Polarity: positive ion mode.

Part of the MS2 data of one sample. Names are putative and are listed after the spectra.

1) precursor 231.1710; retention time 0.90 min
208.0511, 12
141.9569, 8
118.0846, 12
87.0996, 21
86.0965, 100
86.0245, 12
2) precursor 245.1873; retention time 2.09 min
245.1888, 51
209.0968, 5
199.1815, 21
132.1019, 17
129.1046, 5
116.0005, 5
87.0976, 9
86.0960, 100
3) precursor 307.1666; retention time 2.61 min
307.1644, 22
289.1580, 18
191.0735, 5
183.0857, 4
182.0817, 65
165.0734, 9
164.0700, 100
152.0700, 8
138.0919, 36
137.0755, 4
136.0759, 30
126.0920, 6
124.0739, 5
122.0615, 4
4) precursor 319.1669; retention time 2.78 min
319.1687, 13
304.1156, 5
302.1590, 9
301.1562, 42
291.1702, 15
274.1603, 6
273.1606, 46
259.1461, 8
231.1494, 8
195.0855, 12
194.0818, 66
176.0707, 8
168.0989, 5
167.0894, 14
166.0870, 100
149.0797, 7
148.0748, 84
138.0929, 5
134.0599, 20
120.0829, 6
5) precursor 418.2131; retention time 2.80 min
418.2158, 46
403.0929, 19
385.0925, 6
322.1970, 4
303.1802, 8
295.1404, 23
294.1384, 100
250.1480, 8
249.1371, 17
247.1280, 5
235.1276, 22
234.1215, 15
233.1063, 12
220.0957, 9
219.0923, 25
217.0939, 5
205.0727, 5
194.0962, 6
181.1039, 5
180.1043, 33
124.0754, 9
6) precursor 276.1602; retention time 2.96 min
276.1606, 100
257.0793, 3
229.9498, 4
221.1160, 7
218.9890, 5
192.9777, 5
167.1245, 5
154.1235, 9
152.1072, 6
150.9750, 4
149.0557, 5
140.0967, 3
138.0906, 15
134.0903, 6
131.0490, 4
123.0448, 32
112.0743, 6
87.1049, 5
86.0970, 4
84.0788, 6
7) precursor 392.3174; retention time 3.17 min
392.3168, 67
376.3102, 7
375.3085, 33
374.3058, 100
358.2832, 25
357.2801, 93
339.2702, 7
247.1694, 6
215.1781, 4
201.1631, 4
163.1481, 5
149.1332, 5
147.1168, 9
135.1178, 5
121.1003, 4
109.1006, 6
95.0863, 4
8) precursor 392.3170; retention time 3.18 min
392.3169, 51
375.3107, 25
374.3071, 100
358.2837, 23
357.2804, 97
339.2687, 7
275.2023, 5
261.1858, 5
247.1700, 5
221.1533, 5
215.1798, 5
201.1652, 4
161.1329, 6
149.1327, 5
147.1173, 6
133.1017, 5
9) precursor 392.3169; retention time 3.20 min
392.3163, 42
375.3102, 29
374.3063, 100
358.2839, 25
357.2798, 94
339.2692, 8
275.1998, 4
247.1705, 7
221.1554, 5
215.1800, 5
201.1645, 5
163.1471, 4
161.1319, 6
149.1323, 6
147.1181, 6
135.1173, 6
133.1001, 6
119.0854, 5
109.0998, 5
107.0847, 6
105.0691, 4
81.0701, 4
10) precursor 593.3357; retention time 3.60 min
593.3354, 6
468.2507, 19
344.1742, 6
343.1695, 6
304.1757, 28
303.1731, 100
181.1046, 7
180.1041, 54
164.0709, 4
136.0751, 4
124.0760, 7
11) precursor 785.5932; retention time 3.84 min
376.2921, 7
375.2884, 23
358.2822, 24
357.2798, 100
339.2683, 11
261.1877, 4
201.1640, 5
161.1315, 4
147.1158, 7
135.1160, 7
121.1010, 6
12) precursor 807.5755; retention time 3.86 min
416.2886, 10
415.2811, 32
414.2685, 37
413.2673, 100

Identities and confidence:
1 (231.1710): Likely formula C11H22N2O3 ([M+H]+, ion C11H23N2O3+). Likely class: Carboxylic acids and derivatives.
Fragment ions: 86.0965 = C5H12N+; 86.0245 = C3H4NO2+
2 (245.1873): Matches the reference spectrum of Leucylleucine. Formula C12H24N2O3, ion [M+H]+, structure CC(C)CC(N)C(=O)NC(CC(C)C)C(=O)O. Stereochemistry is not determined. Class: Organic acids and derivatives > Carboxylic acids and derivatives.
Fragment ions: 199.1815 = C11H23N2O+ (CH2O2 lost); 132.1019 = C6H14NO2+; 86.0960 = C5H12N+
3 (307.1666): Ion formula C16H23N2O4+; adduct and structure open.
Fragment ions: 307.1644 = C16H23N2O4+ precursor; 182.0817 = C9H12NO3+; 164.0700 = C9H10NO2+; 152.0700 = C8H10NO2+; 138.0919 = C8H12NO+; 136.0759 = C8H10NO+; 126.0920 = C7H12NO+
4 (319.1669): Likely formula C17H22N2O4 ([M+H]+, ion C17H23N2O4+).
Fragment ions: 301.1562 = C17H21N2O3+ (H2O lost); 291.1702 = C16H23N2O3+ (CO lost); 273.1606 = C16H21N2O2+ (CH2O2 lost); 231.1494 = C14H19N2O+ (C3H4O3 lost); 194.0818 = C10H12NO3+; 176.0707 = C10H10NO2+; 166.0870 = C9H12NO2+; 148.0748 = C9H10NO+; 134.0599 = C8H8NO+
5 (418.2131): No annotation.
6 (276.1602): Likely formula C16H21NO3 ([M+H]+, ion C16H22NO3+).
Fragment ions: 276.1606 = C16H22NO3+ precursor; 221.1160 = C13H17O3+ (C3H5N lost); 154.1235 = C9H16NO+; 152.1072 = C9H14NO+; 138.0906 = C8H12NO+; 131.0490 = C9H7O+; 123.0448 = C7H7O2+; 86.0970 = C5H12N+
7 (392.3174): Ion formula C24H42NO3+; adduct and structure open. Likely class: Steroids and steroid derivatives.
Fragment ions: 392.3168 = C24H42NO3+ precursor; 374.3058 = C24H40NO2+ (H2O lost); 357.2801 = C24H37O2+ (H2O + NH3 lost); 339.2702 = C24H35O+ (2 H2O + NH3 lost); 247.1694 = C16H23O2+; 215.1781 = C16H23+; 201.1631 = C15H21+; 163.1481 = C12H19+; 149.1332 = C11H17+; 147.1168 = C11H15+; 135.1178 = C10H15+; 121.1003 = C9H13+; 109.1006 = C8H13+; 95.0863 = C7H11+
8 (392.3170): Ion formula C24H42NO3+; adduct and structure open. Likely class: Steroids and steroid derivatives.
Fragment ions: 392.3169 = C24H42NO3+ precursor; 374.3071 = C24H40NO2+ (H2O lost); 357.2804 = C24H37O2+ (H2O + NH3 lost); 339.2687 = C24H35O+ (2 H2O + NH3 lost); 261.1858 = C17H25O2+; 247.1700 = C16H23O2+; 221.1533 = C14H21O2+; 215.1798 = C16H23+; 161.1329 = C12H17+; 149.1327 = C11H17+; 147.1173 = C11H15+; 133.1017 = C10H13+
9 (392.3169): Ion formula C24H42NO3+; adduct and structure open. Likely class: Steroids and steroid derivatives.
Fragment ions: 392.3163 = C24H42NO3+ precursor; 374.3063 = C24H40NO2+ (H2O lost); 357.2798 = C24H37O2+ (H2O + NH3 lost); 339.2692 = C24H35O+ (2 H2O + NH3 lost); 275.1998 = C18H27O2+; 247.1705 = C16H23O2+; 215.1800 = C16H23+; 201.1645 = C15H21+; 163.1471 = C12H19+; 161.1319 = C12H17+; 149.1323 = C11H17+; 135.1173 = C10H15+; 133.1001 = C10H13+; 119.0854 = C9H11+; 107.0847 = C8H11+; 105.0691 = C8H9+; 81.0701 = C6H9+
10 (593.3357): Likely formula C33H44N4O6 ([M+H]+, ion C33H45N4O6+). Likely class: Tetrapyrroles and derivatives.
Possible structures for C33H44N4O6 [M+H]+ (probability): Urobilinogen, CCC1=C(C)C(Cc2[nH]c(Cc3[nH]c(CC4NC(=O)C(C)=C4CC)c(C)c3CCC(=O)O)c(CCC(=O)O)c2C)NC1=O, p=0.47; CCC1=C(C)C(Cc2[nH]c(Cc3[nH]c(CC4NC(=O)C(CC)=C4C)c(C)c3CCC(=O)O)c(CCC(=O)O)c2C)NC1=O, p=0.14; something else, p=0.39
Fragment ions: 593.3354 = C33H45N4O6+ precursor; 344.1742 = C22H22N3O+; 343.1695 = C24H23O2+; 303.1731 = C22H23O+; 164.0709 = C9H10NO2+; 136.0751 = C8H10NO+; 124.0760 = C7H10NO+
11 (785.5932): Ion formula C48H81O8+; adduct and structure open. Likely class: Steroids and steroid derivatives.
Possible structures for C24H40O4 [2M+H]+ (probability): ChenoDeoxyCholic acid, CC(CCC(=O)O)C1CCC2C3C(O)CC4CC(O)CCC4(C)C3CCC12C, p=0.30; Hyodeoxycholic acid, CC(CCC(=O)O)C1CCC2C3CC(O)C4CC(O)CCC4(C)C3CCC12C, p=0.06; something else, p=0.64
Fragment ions: 375.2884 = C24H39O3+; 357.2798 = C24H37O2+; 339.2683 = C24H35O+; 201.1640 = C15H21+; 161.1315 = C12H17+; 147.1158 = C11H15+; 135.1160 = C10H15+; 121.1010 = C9H13+
12 (807.5755): Ion formula C48H80NaO8+; adduct and structure open. Likely class: Steroids and steroid derivatives.
Possible structures for C24H40O4 [2M+Na]+ (probability): ChenoDeoxyCholic acid, CC(CCC(=O)O)C1CCC2C3C(O)CC4CC(O)CCC4(C)C3CCC12C, p=0.12; Hyodeoxycholic acid, CC(CCC(=O)O)C1CCC2C3CC(O)C4CC(O)CCC4(C)C3CCC12C, p=0.09; CC(CCC(=O)O)C1CCC2C3CCC4CC(O)CCC4(C)C3C(O)CC12C, p=0.07; Isodeoxycholic acid, CC(CCC(=O)O)C1CCC2C3C(O)CC4CCCCC4(C)C3CC(O)C12C, p=0.03; something else, p=0.69
Fragment ions: 416.2886 = C24H41NaO4+•
